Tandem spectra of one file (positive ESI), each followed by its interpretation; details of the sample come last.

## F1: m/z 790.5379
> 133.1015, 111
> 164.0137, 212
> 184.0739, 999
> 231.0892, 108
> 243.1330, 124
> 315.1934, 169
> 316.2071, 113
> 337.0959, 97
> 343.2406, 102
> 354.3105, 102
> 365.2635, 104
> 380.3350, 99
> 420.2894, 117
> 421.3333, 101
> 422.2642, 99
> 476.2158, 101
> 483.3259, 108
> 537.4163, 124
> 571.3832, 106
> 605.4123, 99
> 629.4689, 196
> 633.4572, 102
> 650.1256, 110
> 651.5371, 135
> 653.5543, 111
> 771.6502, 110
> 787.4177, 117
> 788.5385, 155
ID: Best ion formula, uncertain: C45H77NO8P+. Class: Glycerophospholipids. Estimated probability 0.82. It comes off at 8.4 min.
Assigned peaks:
  653.5543: C43H73O4+
  651.5371: C43H71O4+
  629.4689: C39H66O4P+
  422.2642: C20H41NO6P+
  316.2071: C23H26N+
  315.1934: C13H32O6P+
  231.0892: C13H13NO3+•
  133.1015: C10H13+

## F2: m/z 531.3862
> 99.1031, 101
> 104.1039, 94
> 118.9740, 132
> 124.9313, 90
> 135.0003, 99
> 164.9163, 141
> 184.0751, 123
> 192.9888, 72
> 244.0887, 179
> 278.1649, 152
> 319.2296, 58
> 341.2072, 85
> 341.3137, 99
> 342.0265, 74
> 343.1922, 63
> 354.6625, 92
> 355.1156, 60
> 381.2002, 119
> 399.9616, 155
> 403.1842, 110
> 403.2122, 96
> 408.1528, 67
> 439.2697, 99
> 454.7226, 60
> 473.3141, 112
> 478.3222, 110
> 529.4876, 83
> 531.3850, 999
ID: No annotation. It comes off at 7.9 min.

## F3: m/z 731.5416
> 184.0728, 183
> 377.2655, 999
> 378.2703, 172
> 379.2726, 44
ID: Composition C42H76NaO8+; not identified further. Estimated probability 0.94. It comes off at 8.1 min.
Assigned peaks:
  377.2655: C21H38NaO4+

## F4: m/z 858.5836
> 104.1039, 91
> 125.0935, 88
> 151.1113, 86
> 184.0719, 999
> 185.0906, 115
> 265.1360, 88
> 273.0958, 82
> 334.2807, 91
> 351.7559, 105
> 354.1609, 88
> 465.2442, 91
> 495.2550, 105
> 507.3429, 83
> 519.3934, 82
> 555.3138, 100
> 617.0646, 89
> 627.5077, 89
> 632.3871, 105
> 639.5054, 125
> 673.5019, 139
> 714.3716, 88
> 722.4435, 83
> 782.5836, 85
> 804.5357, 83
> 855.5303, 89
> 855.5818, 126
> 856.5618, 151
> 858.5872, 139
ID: Composition C46H85NO11P+; not identified further. Class: Glycerophospholipids. Estimated probability 0.92. It comes off at 9.6 min.
Assigned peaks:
  858.5872: precursor
  804.5357: C42H79NO11P+
  519.3934: C32H56O3P+
  507.3429: C26H52O7P+
  273.0958: C12H17O7+
  151.1113: C10H15O+

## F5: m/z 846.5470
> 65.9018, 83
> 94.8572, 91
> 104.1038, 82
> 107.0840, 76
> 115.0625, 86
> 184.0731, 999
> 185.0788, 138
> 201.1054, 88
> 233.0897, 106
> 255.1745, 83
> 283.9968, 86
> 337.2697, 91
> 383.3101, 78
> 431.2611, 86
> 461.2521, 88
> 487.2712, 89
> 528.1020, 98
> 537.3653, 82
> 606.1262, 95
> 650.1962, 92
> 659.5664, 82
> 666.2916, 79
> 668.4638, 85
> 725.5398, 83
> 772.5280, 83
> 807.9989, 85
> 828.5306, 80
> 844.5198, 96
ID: Composition C44H81NO12P+; not identified further. Estimated probability 0.92. It comes off at 8.4 min.
Assigned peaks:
  668.4638: C37H67NO7P+
  283.9968: C10H7NO7P+
  255.1745: C18H23O+
Possible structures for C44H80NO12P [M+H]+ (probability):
  0.04 CCCCCCCCCCCCCCCC(=O)OCC(COP(=O)([O-])OCC[N+](C)(C)C)OC(=O)CCCC=CCC1C2CC(OO2)C1C=CC(CCCCC)OO
  0.04 CCCCCCC=CCCCCCCCC(=O)OC(COC(=O)CCCC=CCC1C(O)CC(O)OC1C=CC(O)CCCCC)COP(=O)([O-])OCC[N+](C)(C)C
  0.04 CCCCCCC=CCCCCCCCC(=O)OCC(COP(=O)([O-])OCC[N+](C)(C)C)OC(=O)CCCC=CCC1C(O)CC(O)OC1C=CC(O)CCCCC
  0.03 CCC=CCC(O)C=CC1OC(O)CC(O)C1CC=CCCCC(=O)OC(COC(=O)CCCCCCCCCCCCCCC)COP(=O)([O-])OCC[N+](C)(C)C
  0.85 not listed

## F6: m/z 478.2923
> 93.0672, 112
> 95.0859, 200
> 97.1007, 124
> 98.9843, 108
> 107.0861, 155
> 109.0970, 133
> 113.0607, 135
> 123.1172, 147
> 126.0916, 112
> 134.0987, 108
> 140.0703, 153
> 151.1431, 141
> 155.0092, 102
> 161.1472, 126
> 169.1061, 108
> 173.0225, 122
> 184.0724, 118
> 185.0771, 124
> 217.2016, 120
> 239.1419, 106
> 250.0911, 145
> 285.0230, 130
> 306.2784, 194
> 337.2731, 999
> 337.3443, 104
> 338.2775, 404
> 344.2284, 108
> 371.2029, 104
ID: Composition C23H45NO7P+; not identified further. Class: Glycerophospholipids. Estimated probability 0.94. It comes off at 6.5 min.
Assigned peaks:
  337.2731: C21H37O3+
  306.2784: C20H36NO+
  140.0703: C7H10NO2+
  126.0916: C7H12NO+
  123.1172: C9H15+
  113.0607: C6H9O2+
  107.0861: C8H11+
  98.9843: H4O4P+
  97.1007: C7H13+
  95.0859: C7H11+

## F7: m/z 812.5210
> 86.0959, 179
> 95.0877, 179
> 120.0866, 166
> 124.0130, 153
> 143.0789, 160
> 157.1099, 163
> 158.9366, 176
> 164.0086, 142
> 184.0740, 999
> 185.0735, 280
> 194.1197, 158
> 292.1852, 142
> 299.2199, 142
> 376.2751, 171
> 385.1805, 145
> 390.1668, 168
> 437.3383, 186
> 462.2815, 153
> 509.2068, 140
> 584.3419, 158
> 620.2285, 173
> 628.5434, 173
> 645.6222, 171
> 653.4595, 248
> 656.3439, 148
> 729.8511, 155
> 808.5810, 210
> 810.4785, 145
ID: Composition C45H76NNaO8P+; not identified further. Class: Glycerophospholipids. This ion alone may not settle the call. Estimated probability 0.91. It comes off at 8.4 min.
Assigned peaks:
  656.3439: C35H54NaO8P+•
  653.4595: C44H61O4+
  385.1805: C26H25O3+
  164.0086: C2H8NNaO4P+
  86.0959: C5H12N+

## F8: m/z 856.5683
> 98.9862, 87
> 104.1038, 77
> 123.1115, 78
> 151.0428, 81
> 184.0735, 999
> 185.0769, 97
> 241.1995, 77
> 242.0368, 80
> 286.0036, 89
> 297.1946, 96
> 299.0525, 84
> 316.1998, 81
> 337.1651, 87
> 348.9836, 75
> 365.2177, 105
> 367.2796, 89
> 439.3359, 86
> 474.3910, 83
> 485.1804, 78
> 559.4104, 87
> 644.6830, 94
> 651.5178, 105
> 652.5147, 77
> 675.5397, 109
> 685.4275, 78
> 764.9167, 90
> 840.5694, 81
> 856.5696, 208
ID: Composition C46H83NO11P+; not identified further. Class: Glycerophospholipids. Estimated probability 0.96. It comes off at 9.4 min.
Assigned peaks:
  856.5696: precursor
  652.5147: C38H70NO7+
  651.5178: C39H71O7+
  559.4104: C31H60O6P+
  365.2177: C17H33O8+
  337.1651: C18H25O6+
  299.0525: C9H16O9P+

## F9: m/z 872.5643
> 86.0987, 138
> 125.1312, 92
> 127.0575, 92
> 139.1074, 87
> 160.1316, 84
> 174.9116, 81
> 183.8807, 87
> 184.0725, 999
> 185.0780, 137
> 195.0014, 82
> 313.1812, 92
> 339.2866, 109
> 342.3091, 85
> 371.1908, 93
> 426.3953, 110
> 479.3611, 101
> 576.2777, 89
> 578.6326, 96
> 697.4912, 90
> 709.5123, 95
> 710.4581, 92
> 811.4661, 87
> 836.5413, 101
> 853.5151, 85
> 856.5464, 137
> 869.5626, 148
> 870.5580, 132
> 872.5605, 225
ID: Composition C46H83NO12P+; not identified further. Class: Glycerophospholipids. Estimated probability 0.93. It comes off at 8.3 min.
Assigned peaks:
  856.5464: C46H81O12P+•
  836.5413: C46H79NO10P+
  710.4581: C35H69NO11P+
  479.3611: C28H49NO5+•
  426.3953: C26H52NO3+
  313.1812: C20H25O3+
Possible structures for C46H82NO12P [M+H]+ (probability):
  0.04 CCC=CCC(O)C=CC1OC(O)CC(O)C1CC=CCCCC(=O)OC(COC(=O)CCCCCCCC=CCCCCCCCC)COP(=O)([O-])OCC[N+](C)(C)C
  0.03 CCCCCCCCC=CCCCCCCCC(=O)OCC(COP(=O)([O-])OCC[N+](C)(C)C)OC(=O)CCCC=CCC1C2CC(OO2)C1C=CC(CCCCC)OO
  0.03 CCCCCC=CCC=CCCCCCCCC(=O)OCC(COP(=O)([O-])OCC[N+](C)(C)C)OC(=O)CCCC=CCC1C(O)CC(O)OC1C=CC(O)CCCCC
  0.90 not listed

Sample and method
Organism or sample type: Mus musculus
Acquired on: maXis
Study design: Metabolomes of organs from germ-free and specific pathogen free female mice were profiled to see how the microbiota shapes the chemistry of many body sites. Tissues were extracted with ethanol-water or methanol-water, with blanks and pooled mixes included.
Sample: extract: ethanol-water (9:1); health: healthy; sex: female; method: extraction ethanol-water (9:1); C18 positive ESI; genotype: specific pathogen free
Dataset: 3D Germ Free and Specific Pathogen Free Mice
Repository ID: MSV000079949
